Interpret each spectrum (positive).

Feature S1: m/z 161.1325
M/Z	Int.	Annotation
161.1327	100.0	precursor
119.0860	38.5	C9H11+ (loss of C3H6)
105.0704	34.4	C8H9+ (loss of C4H8)
133.1012	29.1	C10H13+ (loss of C2H4)
91.0548	14.1	C7H7+ (loss of C5H10)
81.0706	12.2	C6H9+ (loss of C6H8)
92.1055	10.5
101.0969	9.5
93.0707	9.4	C7H9+ (loss of C5H8)
95.0863	8.5	C7H11+ (loss of C5H6)
83.0864	4.8	C6H11+ (loss of C6H6)
79.0551	3.9	C6H7+ (loss of C6H10)
73.9332	3.3
55.0551	3.3	C4H7+
127.8625	3.1
Result: The ion is C12H17+. May be an in-source fragment. (p = 0.99). Observed at 3.6 min. CE 30.

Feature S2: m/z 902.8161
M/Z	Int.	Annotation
603.5350	100.0
95.0862	27.8	C7H11+
81.0706	24.6	C6H9+
83.0863	20.4	C6H11+
109.1017	18.2	C8H13+
69.0707	17.6	C5H9+
97.1018	17.4	C7H13+
265.2529	15.5	C18H33O+
67.0551	14.8	C5H7+
121.1015	14.0	C9H13+
135.1171	13.1	C10H15+
111.1173	7.6	C8H15+
93.0705	7.1	C7H9+
123.1171	6.9	C9H15+
149.1326	6.5	C11H17+
71.0864	6.4	C5H11+
247.2420	5.4
79.0550	5.2	C6H7+
107.0860	5.1	C8H11+
339.2892	5.1
605.5496	5.1
67.0598	4.6
85.1019	4.0
601.5216	3.9
575.5032	2.8
137.1329	2.7
163.1484	2.5
629.5491	2.4
Result: Lipid: TG 54:3 (C57H104O6, [M+NH4]+). Observed at 3.6 min. CE 30.

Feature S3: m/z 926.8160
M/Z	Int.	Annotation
95.0863	100.0	C7H11+
81.0707	91.4	C6H9+
67.0550	59.7	C5H7+
92.1006	50.6
109.1017	50.4	C8H13+
83.0862	46.6	C6H11+
97.1016	44.1	C7H13+
71.0863	43.4	C5H11+
119.0860	41.6	C9H11+
121.1014	41.6	C9H13+
105.0705	40.2	C8H9+
85.1019	36.5	C6H13+
69.0707	35.8	C5H9+
93.0704	34.4	C7H9+
653.5490	34.1
577.5196	32.5	C37H69O4+
603.5308	32.2
627.5306	32.1
91.0551	28.0	C7H7+
92.1067	27.5
107.0860	26.6	C8H11+
605.5499	25.2
203.1793	24.7
79.0550	22.8	C6H7+
135.1168	22.8	C10H15+
269.2256	22.7
161.1318	21.7
579.5366	21.2	C37H71O4+
Result: triacylglycerol; TG 56:5; C59H104O6; [M+NH4]+. Observed at 3.6 min. CE 30.

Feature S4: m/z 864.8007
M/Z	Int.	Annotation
95.0862	100.0	C7H11+
591.5353	95.8	C38H71O4+
565.5186	89.6
81.0707	63.8	C6H9+
83.0862	63.0	C6H11+
577.5203	58.0	C37H69O4+
71.0863	54.9	C5H11+
563.5047	54.4	C36H67O4+
109.1017	47.3	C8H13+
85.1019	45.6	C6H13+
97.1017	44.5	C7H13+
69.0707	40.0	C5H9+
123.1174	32.3	C9H15+
67.0551	29.2	C5H7+
92.1020	27.5
579.5336	23.6
111.1177	21.2	C8H15+
239.2358	20.9
135.1170	19.5	C10H15+
121.1012	17.4	C9H13+
151.1481	14.7	C11H19+
220.1653	11.5
137.1329	9.5	C10H17+
Result: Level 3: TG 51:1 | C54H102O6 | [M+NH4]+. Observed at 3.6 min. CE 30.

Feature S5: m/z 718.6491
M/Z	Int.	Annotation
369.3517	100.0
147.1169	42.8	C11H15+
161.1325	33.5	C12H17+
95.0863	31.2	C7H11+
135.1170	23.4	C10H15+
109.1016	22.7	C8H13+
184.0737	20.3
92.1037	19.7
81.0707	19.0	C6H9+
97.1017	16.7	C7H13+
149.1324	16.6	C11H17+
175.1481	15.6	C13H19+
215.1789	15.2
370.3551	14.7
71.0864	14.1	C5H11+
123.1171	13.4	C9H15+
83.0863	12.5	C6H11+
121.1017	12.3	C9H13+
233.2268	12.1	C17H29+
577.5166	11.8
133.1008	11.2
259.2416	11.0
189.1641	10.7	C14H21+
57.0708	10.5	C4H9+
107.0859	9.6	C8H11+
69.0708	9.1	C5H9+
371.3546	8.4
111.1171	7.4	C8H15+
Result: Lipid: CE 22:4 (C49H80O2, [M+NH4]+). Observed at 3.6 min. CE 30.

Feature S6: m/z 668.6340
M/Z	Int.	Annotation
369.3516	100.0
147.1168	30.3	C11H15+
161.1328	29.9	C12H17+
109.1016	23.2	C8H13+
135.1171	20.8	C10H15+
92.1045	19.2
95.0860	19.0	C7H11+
175.1486	14.1	C13H19+
81.0707	12.6	C6H9+
83.0863	12.4	C6H11+
123.1171	12.3	C9H15+
149.1328	12.1	C11H17+
215.1793	10.8
243.2102	10.2
133.1012	10.1	C10H13+
257.2269	10.0	C19H29+
233.2269	8.4	C17H29+
71.0863	8.3	C5H11+
97.1017	8.2	C7H13+
203.1797	8.0	C15H23+
189.1638	8.0
111.1172	7.3	C8H15+
85.1019	6.8	C6H13+
121.1013	6.8	C9H13+
119.0859	6.4	C9H11+
229.1954	6.3	C17H25+
273.2592	6.1	C20H33+
125.1330	5.9	C9H17+
Result: cholesteryl ester; CE 18:1; C45H78O2; [M+NH4]+. Double-bond position and branching are not determined. Observed at 3.6 min. CE 30.

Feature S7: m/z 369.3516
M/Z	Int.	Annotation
369.3518	100.0	precursor
147.1169	56.9	C11H15+
161.1326	55.3	C12H17+
135.1169	40.4	C10H15+
109.1016	39.9	C8H13+
95.0861	39.6	C7H11+
81.0706	36.5	C6H9+
175.1482	26.6	C13H19+
149.1324	23.1	C11H17+
83.0862	18.7	C6H11+
121.1014	17.2	C9H13+
123.1170	16.7	C9H15+
133.1012	16.4	C10H13+
107.0860	16.1	C8H11+
69.0706	15.4	C5H9+
215.1795	14.8
97.1019	13.9	C7H13+
243.2102	12.9
163.1483	12.2	C12H19+
189.1641	11.5	C14H21+
259.2421	11.3
119.0860	11.0	C9H11+
71.0863	10.5	C5H11+
93.0706	10.0	C7H9+
111.1172	9.8	C8H15+
57.0709	9.5	C4H9+
203.1794	9.3
105.0702	9.0	C8H9+
Result: The ion is C27H45+. Class: Steroids and steroid derivatives. May be an in-source fragment. (p = 1.00). Observed at 3.7 min. CE 30.

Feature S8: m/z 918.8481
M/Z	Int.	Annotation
95.0861	100.0	C7H11+
92.1002	83.3
619.5648	78.4
92.1061	69.7
88.1128	66.8
69.0708	62.2	C5H9+
83.0863	58.6	C6H11+
109.1018	55.7	C8H13+
617.5519	44.1	C40H73O4+
67.0549	42.7	C5H7+
437.4923	37.9
97.1022	37.3	C7H13+
81.0705	34.9	C6H9+
121.1012	34.4	C9H13+
693.6375	32.6
390.3190	32.2	C28H40N+
71.0862	31.6	C5H11+
85.1013	30.6	C6H13+
93.0702	27.6	C7H9+
Result: The ion is C58H112NO6+. (p = 1.00). Observed at 3.7 min. CE 30.

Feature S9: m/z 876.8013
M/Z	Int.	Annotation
577.5189	100.0
603.5344	43.5
95.0862	38.1	C7H11+
81.0706	28.1	C6H9+
83.0863	27.1	C6H11+
109.1017	24.2	C8H13+
69.0708	19.8	C5H9+
67.0552	16.5	C5H7+
97.1017	16.4	C7H13+
265.2530	15.4	C18H33O+
71.0865	15.4	C5H11+
85.1020	13.7	C6H13+
135.1169	13.0	C10H15+
121.1016	11.2	C9H13+
123.1174	9.4	C9H15+
605.5474	8.5
575.5035	8.4
92.1056	7.7
93.0705	7.3	C7H9+
111.1171	7.3	C8H15+
107.0858	7.1	C8H11+
149.1324	6.8	C11H17+
313.2730	4.3
339.2906	4.3	C21H39O3+
239.2376	3.9
247.2417	3.4
342.4243	3.3
533.6471	3.3
Result: [M+NH4]+ of TG 52:2, C55H102O6 (rule-based lipid annotation). Only the total of carbons and double bonds is known. Observed at 3.7 min. CE 30.

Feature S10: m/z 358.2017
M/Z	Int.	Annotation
191.1068	100.0	C12H15O2+ (piece *C(C)(C)c1ccc(OCC2CO2)cc1)
135.0805	18.2	C9H11O+
161.0967	15.7	C11H13O+
92.1046	9.6
88.1128	9.3
71.9049	5.6
125.8344	5.3
111.9357	5.3
71.0999	5.2
111.0321	5.2
Result: Bisphenol A diglycidyl ether, CC(C)(c1ccc(OCC2CO2)cc1)c1ccc(OCC2CO2)cc1; C21H24O4, [M+NH4]+. No standard was run. (p = 0.93). Observed at 3.7 min. CE 30.
Candidates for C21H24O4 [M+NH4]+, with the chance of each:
  Bisphenol A diglycidyl ether, CC(C)(c1ccc(OCC2CO2)cc1)c1ccc(OCC2CO2)cc1 (0.93)
  other (0.07)

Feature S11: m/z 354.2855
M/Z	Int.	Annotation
103.0759	100.0	C5H11O2+
59.0501	21.8	C3H7O+
87.0448	10.2	C4H7O2+
119.0709	6.4	C5H11O3+
101.0964	5.3	C6H13O+
89.0599	4.6	C4H9O2+
324.7591	4.0
92.1010	3.7
150.0183	2.8
148.0338	2.8
79.1071	2.7
53.9341	2.5
Result: Ion C17H40NO6+, likely [M+NH4]+ of C17H36O6; structure open. Class: Organooxygen compounds. (p = 0.93). Observed at 3.7 min. CE 30.
Candidates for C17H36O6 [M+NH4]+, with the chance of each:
  CCCCOCCOCCOCOCCOCCOCCCC (0.24)
  other (0.76)

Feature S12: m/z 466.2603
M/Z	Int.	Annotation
191.1070	100.0	C12H15O2+
135.0807	33.2	C9H11O+
209.1175	32.2	C12H17O3+
88.1125	26.6
91.0551	25.4	C7H7+
196.1114	19.3	C11H16O3+•
359.8605	17.3
78.9089	16.6
123.8808	15.6
391.3900	14.1
59.0725	11.5
Result: The ion is C28H36NO5+. Class: Benzene and substituted derivatives. (p = 0.93). Observed at 3.8 min. CE 30.

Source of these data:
Organism: Homo sapiens
Mass spectrometer: Thermo Q Exactive Orbitrap
Strain: A375
Material: melanoma cells
Extract: methanol
Method: positive ion mode, C18 reversed phase
Sample: chromatography: Reversed phase; Phenomenex Kinetex C18 (30 x 2.1mm,1.7 um)
Study: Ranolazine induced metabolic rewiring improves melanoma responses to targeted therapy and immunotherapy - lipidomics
